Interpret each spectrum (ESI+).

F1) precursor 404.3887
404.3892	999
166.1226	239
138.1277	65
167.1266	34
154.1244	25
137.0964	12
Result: C27H50NO+; most likely C27H49NO as [M+H]+. No structure assigned. (p = 0.90). It comes off at 9.0 min.
Assigned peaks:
  m/z 137.0964 C9H13O+
  m/z 138.1277 C9H16N+
  m/z 166.1226 C10H16NO+
  m/z 404.3892 C27H50NO+ precursor

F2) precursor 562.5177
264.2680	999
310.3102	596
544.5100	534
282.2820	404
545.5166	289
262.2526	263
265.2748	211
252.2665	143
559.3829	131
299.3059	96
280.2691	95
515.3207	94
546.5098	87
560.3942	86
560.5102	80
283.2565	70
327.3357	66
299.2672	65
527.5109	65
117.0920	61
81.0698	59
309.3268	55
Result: C36H68NO3+; most likely C36H67NO3 as [M+H]+. No structure assigned. Class: Sphingolipids. (p = 0.91). It comes off at 9.5 min.
Assigned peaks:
  m/z 81.0698 C6H9+
  m/z 117.0920 C6H13O2+
  m/z 262.2526 C18H32N+
  m/z 264.2680 C18H34N+
  m/z 310.3102 C20H40NO+
  m/z 544.5100 C36H66NO2+ (H2O lost)
  m/z 545.5166 C36H67NO2+•

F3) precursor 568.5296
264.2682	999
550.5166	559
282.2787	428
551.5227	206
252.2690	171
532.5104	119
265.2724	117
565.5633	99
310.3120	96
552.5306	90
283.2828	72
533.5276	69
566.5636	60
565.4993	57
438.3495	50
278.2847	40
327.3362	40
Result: C35H70NO4+; most likely C35H69NO4 as [M+H]+. No structure assigned. Class: Sphingolipids. (p = 0.98). It comes off at 9.4 min.
Assigned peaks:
  m/z 252.2690 C17H34N+
  m/z 264.2682 C18H34N+
  m/z 278.2847 C19H36N+
  m/z 282.2787 C18H36NO+
  m/z 310.3120 C20H40NO+
  m/z 532.5104 C35H66NO2+ (2 H2O lost)

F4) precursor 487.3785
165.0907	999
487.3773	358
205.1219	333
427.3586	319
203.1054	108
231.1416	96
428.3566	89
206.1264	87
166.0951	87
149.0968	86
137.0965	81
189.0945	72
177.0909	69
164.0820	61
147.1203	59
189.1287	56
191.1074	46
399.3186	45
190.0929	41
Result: Composition C31H51O4+; not identified further. Class: Prenol lipids. (p = 0.92). It comes off at 8.7 min.
Assigned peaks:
  m/z 137.0965 C9H13O+
  m/z 149.0968 C10H13O+
  m/z 165.0907 C10H13O2+
  m/z 177.0909 C11H13O2+
  m/z 191.1074 C12H15O2+
  m/z 205.1219 C13H17O2+
  m/z 427.3586 C29H47O2+ (C2H4O2 lost)
  m/z 487.3773 C31H51O4+ precursor

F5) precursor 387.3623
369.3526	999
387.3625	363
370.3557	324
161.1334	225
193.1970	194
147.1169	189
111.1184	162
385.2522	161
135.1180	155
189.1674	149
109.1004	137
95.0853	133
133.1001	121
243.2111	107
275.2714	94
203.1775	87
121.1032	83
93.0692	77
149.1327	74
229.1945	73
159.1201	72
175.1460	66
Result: Composition C27H47O+; not identified further. Class: Steroids and steroid derivatives. (p = 1.00). It comes off at 9.6 min.
Assigned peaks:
  m/z 93.0692 C7H9+
  m/z 95.0853 C7H11+
  m/z 109.1004 C8H13+
  m/z 147.1169 C11H15+
  m/z 149.1327 C11H17+
  m/z 161.1334 C12H17+
  m/z 229.1945 C17H25+
  m/z 243.2111 C18H27+
  m/z 369.3526 C27H45+ (H2O lost)
  m/z 387.3625 C27H47O+ precursor
Possible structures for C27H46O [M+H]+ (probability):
  5alpha-cholest-7-en-3beta-ol, CC(C)CCCC(C)C1CCC2C3=CCC4CC(O)CCC4(C)C3CCC21C (10%)
  CC(C)CCCC(C)C1CCC2C3C(CCC12C)C1(C)CCCC(O)C12CC32 (10%)
  CC(C)CCCC(C)C1CCC2C3CCC4CC(O)CCC4(C)C3=CCC12C (8%)
  none of these (72%)

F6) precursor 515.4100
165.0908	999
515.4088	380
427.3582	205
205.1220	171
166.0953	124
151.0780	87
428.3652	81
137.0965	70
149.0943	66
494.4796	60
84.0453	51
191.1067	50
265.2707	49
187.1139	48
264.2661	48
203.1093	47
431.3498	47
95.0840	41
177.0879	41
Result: Composition C33H55O4+; not identified further. Class: Prenol lipids. (p = 0.93). It comes off at 9.2 min.
Assigned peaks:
  m/z 137.0965 C9H13O+
  m/z 165.0908 C10H13O2+
  m/z 191.1067 C12H15O2+
  m/z 205.1220 C13H17O2+
  m/z 427.3582 C29H47O2+ (C4H8O2 lost)
  m/z 515.4088 C33H55O4+ precursor

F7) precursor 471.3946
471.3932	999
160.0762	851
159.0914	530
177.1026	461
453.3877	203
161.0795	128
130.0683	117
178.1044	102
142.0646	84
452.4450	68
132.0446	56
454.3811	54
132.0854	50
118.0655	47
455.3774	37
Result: [M+H]+ of C30H50N2O2: N-arachinoyl-5-hydroxytryptamide, CCCCCCCCCCCCCCCCCCCC(=O)NCCc1c[nH]c2ccc(O)cc12, or an isomer much like it. Class: Indoles and derivatives. (p = 0.92). It comes off at 8.6 min.
Assigned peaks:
  m/z 118.0655 C8H8N+
  m/z 132.0446 C8H6NO+
  m/z 142.0646 C10H8N+
  m/z 159.0914 C10H11N2+
  m/z 160.0762 C10H10NO+
  m/z 177.1026 C10H13N2O+
  m/z 471.3932 C30H51N2O2+ precursor
Possible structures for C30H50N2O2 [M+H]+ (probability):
  N-arachinoyl-5-hydroxytryptamide, CCCCCCCCCCCCCCCCCCCC(=O)NCCc1c[nH]c2ccc(O)cc12 (92%)
  none of these (8%)

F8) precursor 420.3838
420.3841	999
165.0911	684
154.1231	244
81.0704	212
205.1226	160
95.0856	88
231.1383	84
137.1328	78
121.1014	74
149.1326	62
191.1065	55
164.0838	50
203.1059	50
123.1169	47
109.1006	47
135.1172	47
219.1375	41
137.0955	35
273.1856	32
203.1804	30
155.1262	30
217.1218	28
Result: Tentative composition C27H50NO2+. (p = 0.76). It comes off at 8.7 min.
Assigned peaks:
  m/z 81.0704 C6H9+
  m/z 95.0856 C7H11+
  m/z 109.1006 C8H13+
  m/z 121.1014 C9H13+
  m/z 123.1169 C9H15+
  m/z 135.1172 C10H15+
  m/z 137.0955 C9H13O+
  m/z 137.1328 C10H17+
  m/z 149.1326 C11H17+
  m/z 154.1231 C9H16NO+
  m/z 165.0911 C10H13O2+
  m/z 191.1065 C12H15O2+
  m/z 203.1804 C15H23+
  m/z 205.1226 C13H17O2+
  m/z 219.1375 C14H19O2+
  m/z 420.3841 C27H50NO2+ precursor

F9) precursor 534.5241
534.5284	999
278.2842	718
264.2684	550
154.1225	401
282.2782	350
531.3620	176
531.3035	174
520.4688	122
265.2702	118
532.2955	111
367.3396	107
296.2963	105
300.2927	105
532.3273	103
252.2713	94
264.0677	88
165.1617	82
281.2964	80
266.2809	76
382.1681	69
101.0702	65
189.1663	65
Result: ceramide; Cer 35:1;O2; C35H69NO3; [M+H-H2O]+. It comes off at 10.1 min.
Assigned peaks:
  m/z 154.1225 C9H16NO+
  m/z 264.2684 C18H34N+
  m/z 278.2842 C19H36N+
  m/z 534.5284 C35H68NO2+ precursor

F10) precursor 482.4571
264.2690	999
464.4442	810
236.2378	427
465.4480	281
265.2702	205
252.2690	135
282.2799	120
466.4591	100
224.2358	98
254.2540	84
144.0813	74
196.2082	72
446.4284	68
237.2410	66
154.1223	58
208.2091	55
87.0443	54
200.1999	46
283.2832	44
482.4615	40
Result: [M+H]+ of Cer 30:1;O2, C30H59NO3 (rule-based lipid annotation). It comes off at 8.8 min.
Assigned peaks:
  m/z 87.0443 C4H7O2+
  m/z 154.1223 C9H16NO+
  m/z 236.2378 C16H30N+
  m/z 252.2690 C17H34N+
  m/z 264.2690 C18H34N+
  m/z 282.2799 C18H36NO+
  m/z 482.4615 C30H60NO3+ precursor

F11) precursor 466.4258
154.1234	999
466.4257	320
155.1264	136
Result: Composition C29H56NO3+; not identified further. (p = 0.98). It comes off at 8.9 min.
Assigned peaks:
  m/z 154.1234 C9H16NO+
  m/z 466.4257 C29H56NO3+ precursor

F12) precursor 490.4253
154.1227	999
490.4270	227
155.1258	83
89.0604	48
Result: Composition C31H56NO3+; not identified further. (p = 0.91). It comes off at 8.5 min.
Assigned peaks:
  m/z 154.1227 C9H16NO+
  m/z 490.4270 C31H56NO3+ precursor

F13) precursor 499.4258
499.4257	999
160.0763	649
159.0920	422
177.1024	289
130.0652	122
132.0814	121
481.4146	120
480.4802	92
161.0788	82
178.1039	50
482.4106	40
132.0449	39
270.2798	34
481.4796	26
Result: C32H54N2O2, seen as [M+H]+. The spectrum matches N-behenoyl-5-hydroxytryptamide, O=C(CCCCCCCCCCCCCCCCCCCCC)NCCc1c[nH]c2ccc(O)cc12 (MSI level 2). Chain, branch and double-bond positions are not determined. Compound class: Indoles and derivatives. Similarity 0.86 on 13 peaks. It comes off at 9.2 min.
Assigned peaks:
  m/z 130.0652 C9H8N+
  m/z 132.0449 C8H6NO+
  m/z 132.0814 C9H10N+
  m/z 159.0920 C10H11N2+
  m/z 160.0763 C10H10NO+
  m/z 177.1024 C10H13N2O+
  m/z 481.4146 C32H53N2O+ (H2O lost)
  m/z 499.4257 C32H55N2O2+ precursor

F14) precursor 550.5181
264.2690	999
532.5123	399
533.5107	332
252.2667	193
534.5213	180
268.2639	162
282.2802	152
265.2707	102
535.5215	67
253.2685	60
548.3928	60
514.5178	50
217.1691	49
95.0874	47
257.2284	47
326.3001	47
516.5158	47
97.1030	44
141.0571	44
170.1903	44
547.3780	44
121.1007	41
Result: ceramide; Cer 18:1;O2/17:1; C35H67NO3; [M+H]+. It comes off at 10.0 min.
Assigned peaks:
  m/z 121.1007 C9H13+
  m/z 170.1903 C11H24N+
  m/z 264.2690 C18H34N+
  m/z 268.2639 C17H34NO+
  m/z 282.2802 C18H36NO+

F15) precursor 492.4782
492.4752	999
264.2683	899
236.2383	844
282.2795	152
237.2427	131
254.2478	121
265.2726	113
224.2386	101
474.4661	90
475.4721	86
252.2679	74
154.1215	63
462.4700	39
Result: Composition C32H62NO2+; not identified further. Class: Sphingolipids. (p = 1.00). It comes off at 9.3 min.
Assigned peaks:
  m/z 224.2386 C15H30N+
  m/z 236.2383 C16H30N+
  m/z 254.2478 C16H32NO+
  m/z 264.2683 C18H34N+
  m/z 282.2795 C18H36NO+
  m/z 474.4661 C32H60NO+ (H2O lost)
  m/z 492.4752 C32H62NO2+ precursor

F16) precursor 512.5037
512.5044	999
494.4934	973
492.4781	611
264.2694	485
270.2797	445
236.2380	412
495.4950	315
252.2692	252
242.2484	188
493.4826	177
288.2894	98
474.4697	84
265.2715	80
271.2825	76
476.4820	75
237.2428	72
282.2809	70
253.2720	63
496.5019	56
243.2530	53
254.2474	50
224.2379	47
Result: C32H66NO3+; most likely C32H65NO3 as [M+H]+. No structure assigned. Class: Sphingolipids. (p = 1.00). It comes off at 9.3 min.
Assigned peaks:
  m/z 224.2379 C15H30N+
  m/z 236.2380 C16H30N+
  m/z 242.2484 C15H32NO+
  m/z 252.2692 C17H34N+
  m/z 254.2474 C16H32NO+
  m/z 264.2694 C18H34N+
  m/z 270.2797 C17H36NO+
  m/z 288.2894 C17H38NO2+
  m/z 476.4820 C32H62NO+ (2 H2O lost)
  m/z 494.4934 C32H64NO2+ (H2O lost)
  m/z 512.5044 C32H66NO3+ precursor

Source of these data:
Organism: Homo sapiens
Acquired on: maXis impact HD
Preparation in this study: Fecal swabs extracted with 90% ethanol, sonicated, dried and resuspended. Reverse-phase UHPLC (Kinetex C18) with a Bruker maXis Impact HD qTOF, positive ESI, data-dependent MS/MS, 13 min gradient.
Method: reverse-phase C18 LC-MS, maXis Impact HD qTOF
Extract: 90% ethanol-water
Material: stool (fecal swab)
Study: American Gut Phase 1 - Metabolomics
Tags: human, stool, fecal, metabolome
Repository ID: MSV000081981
